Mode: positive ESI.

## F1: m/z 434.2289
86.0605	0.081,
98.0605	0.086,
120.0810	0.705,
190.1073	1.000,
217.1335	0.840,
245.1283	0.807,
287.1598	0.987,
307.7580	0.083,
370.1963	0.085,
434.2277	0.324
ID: C22H32N3O6+; most likely C22H31N3O6 as [M+H]+. No structure assigned. Retention 3.3 min.
Chance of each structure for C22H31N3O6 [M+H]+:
NC(Cc1ccccc1)C(=O)N1CCCC1C(=O)N1CCCC1C(=O)OCC(O)CO (in silico) (0.13)
O=C(NC(Cc1ccccc1)C(=O)N1CCCC1C(=O)OCC(O)CO)C1CCCN1 (in silico) (0.04)
not listed (0.83)
Peak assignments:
434.2277 precursor
287.1598 C13H23N2O5+
245.1283 C14H17N2O2+
217.1335 C13H17N2O+
190.1073 C8H16NO4+
120.0810 C8H10N+
98.0605 C5H8NO+
86.0605 C4H8NO+

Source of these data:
Organism or sample type: Pseudomonas sp.
Acquired on: Q-Exactive
Study design: Non-targeted MS/MS screening of three Pseudomonas isolates from agricultural soils that produce surfactant molecules. Cultures of each strain were analysed, apparently at different conditions or extraction types, alongside blanks and a QC.
Strain: SVMP4
Data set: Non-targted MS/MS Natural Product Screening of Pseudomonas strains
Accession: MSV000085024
